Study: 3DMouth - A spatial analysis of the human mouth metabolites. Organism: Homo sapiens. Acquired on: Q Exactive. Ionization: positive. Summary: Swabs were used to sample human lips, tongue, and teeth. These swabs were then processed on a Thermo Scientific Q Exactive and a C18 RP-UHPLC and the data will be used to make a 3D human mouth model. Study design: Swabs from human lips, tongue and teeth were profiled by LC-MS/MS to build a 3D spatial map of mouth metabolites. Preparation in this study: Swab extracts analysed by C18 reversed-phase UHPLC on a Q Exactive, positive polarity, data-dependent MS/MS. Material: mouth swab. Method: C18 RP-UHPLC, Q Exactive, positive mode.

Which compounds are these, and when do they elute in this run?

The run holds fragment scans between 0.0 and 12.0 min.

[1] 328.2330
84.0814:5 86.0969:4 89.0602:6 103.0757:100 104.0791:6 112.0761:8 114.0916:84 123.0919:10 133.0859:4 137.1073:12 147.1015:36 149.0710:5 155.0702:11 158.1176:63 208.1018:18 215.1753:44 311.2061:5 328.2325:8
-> Composition C14H34NO7+; not identified further. Confidence 0.99. tR 2.6 min.
Peaks: 89.0602: C4H9O2+ | 103.0757: C5H11O2+ | 133.0859: C6H13O3+ | 147.1015: C7H15O3+ | 158.1176: C8H16NO2+ | 311.2061: C14H31O7+ loss of NH3 | 328.2325: C14H34NO7+ precursor

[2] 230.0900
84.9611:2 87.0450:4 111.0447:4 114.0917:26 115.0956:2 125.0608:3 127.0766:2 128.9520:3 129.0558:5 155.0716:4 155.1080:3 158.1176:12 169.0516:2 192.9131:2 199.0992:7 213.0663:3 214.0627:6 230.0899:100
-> Composition C10H13N3NaO2+; not identified further. This ion alone may not settle the call. Confidence 0.94. tR 1.5 min.
Peaks: 87.0450: C4H7O2+ | 111.0447: C6H7O2+ | 114.0917: C6H12NO+ | 125.0608: C7H9O2+ | 127.0766: C7H11O2+ | 230.0899: C10H13N3NaO2+ precursor

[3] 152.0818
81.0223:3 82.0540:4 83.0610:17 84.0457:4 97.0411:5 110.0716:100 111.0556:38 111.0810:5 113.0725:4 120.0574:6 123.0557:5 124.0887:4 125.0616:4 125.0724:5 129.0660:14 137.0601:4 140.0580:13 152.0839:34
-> Composition C7H10N3O+; not identified further. Confidence 0.93. tR 0.1 min.
Peaks: 83.0610: C4H7N2+ loss of C3H3NO | 97.0411: C4H5N2O+ loss of C3H5N | 110.0716: C5H8N3+ loss of C2H2O | 111.0556: C5H7N2O+ loss of C2H3N | 120.0574: C6H6N3+ loss of CH4O | 123.0557: C6H7N2O+ loss of CH3N | 125.0724: C6H9N2O+ loss of HCN | 152.0839: C7H10N3O+ precursor

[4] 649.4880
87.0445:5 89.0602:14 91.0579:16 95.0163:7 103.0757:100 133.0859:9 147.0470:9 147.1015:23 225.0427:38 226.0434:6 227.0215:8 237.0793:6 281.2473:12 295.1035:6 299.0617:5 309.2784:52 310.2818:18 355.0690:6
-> Composition C35H69O10+; not identified further. This ion alone may not settle the call. Confidence 0.94. tR 8.8 min.
Peaks: 87.0445: C4H7O2+ | 103.0757: C5H11O2+ | 147.1015: C7H15O3+ | 281.2473: C18H33O2+ | 295.1035: C11H19O9+ | 309.2784: C20H37O2+

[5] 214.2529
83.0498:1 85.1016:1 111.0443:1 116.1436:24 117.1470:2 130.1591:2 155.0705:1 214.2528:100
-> Composition C14H32N+; not identified further. Confidence 1.00. tR 4.3 min.
Peaks: 116.1436: C7H18N+ loss of C7H14 | 130.1591: C8H20N+ loss of C6H12 | 214.2528: C14H32N+ precursor
